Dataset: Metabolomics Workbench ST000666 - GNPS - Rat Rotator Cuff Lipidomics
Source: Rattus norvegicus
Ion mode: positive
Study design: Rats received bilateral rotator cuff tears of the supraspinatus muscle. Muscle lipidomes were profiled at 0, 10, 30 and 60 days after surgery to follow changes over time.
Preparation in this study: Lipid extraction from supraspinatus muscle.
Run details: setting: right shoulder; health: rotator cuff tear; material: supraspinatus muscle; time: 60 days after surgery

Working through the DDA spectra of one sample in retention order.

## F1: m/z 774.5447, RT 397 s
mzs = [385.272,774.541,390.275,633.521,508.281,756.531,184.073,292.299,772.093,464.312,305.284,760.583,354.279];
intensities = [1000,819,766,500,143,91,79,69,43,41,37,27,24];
label = ["","C45H77NO7P+ (precursor)","C20H41NO4P+","","C27H43NO6P+","C45H75NO6P+ (H2O lost)","C5H15NO4P+","C20H38N+","","C23H47NO6P+","","",""]
-> The ion is C45H77NO7P+. (p = 1.00)

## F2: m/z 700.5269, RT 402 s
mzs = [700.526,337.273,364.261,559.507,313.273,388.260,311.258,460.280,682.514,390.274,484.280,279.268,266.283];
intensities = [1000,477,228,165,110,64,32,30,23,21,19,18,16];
label = ["C39H75NO7P+ (precursor)","C21H37O3+","C18H39NO4P+","C37H67O3+ (C2H8NO4P lost)","C19H37O3+","C20H39NO4P+","C19H35O3+","C23H43NO6P+","C39H73NO6P+ (H2O lost)","C20H41NO4P+","","",""]
-> The ion is C39H75NO7P+. (p = 1.00)

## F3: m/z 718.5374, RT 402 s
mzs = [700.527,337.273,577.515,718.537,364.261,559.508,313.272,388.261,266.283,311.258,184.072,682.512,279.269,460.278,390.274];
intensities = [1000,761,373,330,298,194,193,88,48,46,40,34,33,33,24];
label = ["C39H75NO7P+ (H2O lost)","C21H37O3+","C37H69O4+ (C2H8NO4P lost)","C39H77NO8P+ (precursor)","","C37H67O3+ (C2H10NO5P lost)","C19H37O3+","","C18H36N+","C19H35O3+","","","","",""]
-> [M+H]+ of PE 34:1, C39H76NO8P (rule-based lipid annotation).

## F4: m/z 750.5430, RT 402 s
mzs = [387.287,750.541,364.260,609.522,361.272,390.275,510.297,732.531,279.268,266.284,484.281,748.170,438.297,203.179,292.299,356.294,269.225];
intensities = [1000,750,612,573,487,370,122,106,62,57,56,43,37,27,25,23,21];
label = ["C25H39O3+","C43H77NO7P+ (precursor)","C18H39NO4P+","","C23H37O3+","C20H41NO4P+","C27H45NO6P+","C43H75NO6P+ (H2O lost)","C19H35O+","C18H36N+","C25H43NO6P+","","","","","",""]
-> Ion C43H77NO7P+, likely [M+H]+ of C43H76NO7P; structure open. Likely class: Glycerophospholipids. (p = 0.99)

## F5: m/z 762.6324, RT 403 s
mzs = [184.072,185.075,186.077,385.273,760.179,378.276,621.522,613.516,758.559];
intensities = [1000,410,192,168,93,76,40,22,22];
label = ["C5H15NO4P+","","","","","C19H41NO4P+","C35H74O6P+ (C8H15NO lost)","",""]
-> Lipid: PC O-35:0 (C43H88NO7P, [M+H]+).

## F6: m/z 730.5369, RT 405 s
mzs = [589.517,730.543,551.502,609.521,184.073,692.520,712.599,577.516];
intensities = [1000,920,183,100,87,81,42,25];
label = ["C38H69O4+ (C2H8NO4P lost)","C40H77NO8P+ (precursor)","C35H67O4+ (C5H10NO4P lost)","C34H74O6P+ (C6H3NO2 lost)","C5H15NO4P+","C37H75NO8P+ (C3H2 lost)","",""]
-> The ion is best explained as C40H77NO8P+.

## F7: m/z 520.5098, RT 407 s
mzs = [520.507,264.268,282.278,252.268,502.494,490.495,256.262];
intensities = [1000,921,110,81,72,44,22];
label = ["C34H66NO2+ (precursor)","C18H34N+","C18H36NO+","C17H34N+","","C33H64NO+ (CH2O lost)",""]
-> The ion is C34H66NO2+. (p = 1.00)

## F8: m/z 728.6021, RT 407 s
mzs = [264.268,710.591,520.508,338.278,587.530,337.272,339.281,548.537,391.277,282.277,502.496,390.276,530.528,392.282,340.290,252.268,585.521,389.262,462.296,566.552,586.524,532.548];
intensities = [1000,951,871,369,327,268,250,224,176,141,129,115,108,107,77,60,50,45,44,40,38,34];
label = ["C18H34N+","C42H80NO7+ (H2O lost)","C34H66NO2+","","","C21H37O3+","","C36H70NO2+ (C6H12O6 lost)","","","C34H64NO+","C24H38O4+•","C36H68NO+ (C6H14O7 lost)","","","C17H34N+","C39H69O3+ (C3H13NO5 lost)","","","C36H72NO3+ (C6H10O5 lost)","",""]
-> Head-group and chain ions give hexosylceramide: HexCer 18:1;O2/18:0, C42H81NO8, [M+H]+.

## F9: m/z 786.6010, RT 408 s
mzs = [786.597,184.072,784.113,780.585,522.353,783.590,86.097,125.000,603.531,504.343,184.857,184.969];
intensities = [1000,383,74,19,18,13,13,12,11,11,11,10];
label = ["C44H85NO8P+ (precursor)","C5H15NO4P+","","","C26H53NO7P+","","","","","","",""]
-> [M+H]+ of PC 36:2, C44H84NO8P (rule-based lipid annotation).

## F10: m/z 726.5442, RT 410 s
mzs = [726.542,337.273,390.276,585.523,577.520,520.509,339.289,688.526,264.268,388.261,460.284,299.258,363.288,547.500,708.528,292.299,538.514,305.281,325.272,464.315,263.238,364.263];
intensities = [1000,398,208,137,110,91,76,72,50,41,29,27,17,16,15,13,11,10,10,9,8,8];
label = ["C41H77NO7P+ (precursor)","C21H37O3+","C20H41NO4P+","C39H69O3+ (C2H8NO4P lost)","C37H69O4+ (C4H8NO3P lost)","C34H66NO2+","C21H39O3+","C38H75NO7P+ (C3H2 lost)","C18H34N+","","C23H43NO6P+","C18H35O3+","C23H39O3+","","","","","","","","",""]
-> Lipid PE O-36:4 (C41H76NO7P, [M+H]+); chains and positions are not fixed. (p = 0.94)

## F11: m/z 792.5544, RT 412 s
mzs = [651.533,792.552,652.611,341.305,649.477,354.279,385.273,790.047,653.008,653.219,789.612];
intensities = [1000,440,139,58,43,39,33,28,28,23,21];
label = ["","C45H79NO8P+ (precursor)","","C21H41O3+","","","","","","",""]
-> [M+H]+ of PE 40:6, C45H78NO8P (rule-based lipid annotation).

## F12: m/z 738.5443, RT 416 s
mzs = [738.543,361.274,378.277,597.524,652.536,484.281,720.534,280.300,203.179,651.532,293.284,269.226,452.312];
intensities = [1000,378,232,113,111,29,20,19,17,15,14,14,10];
label = ["C42H77NO7P+ (precursor)","C23H37O3+","","C40H69O3+ (C2H8NO4P lost)","","C25H43NO6P+","C42H75NO6P+ (H2O lost)","C19H38N+","C15H23+","","","",""]
-> The ion is C42H77NO7P+. (p = 1.00)
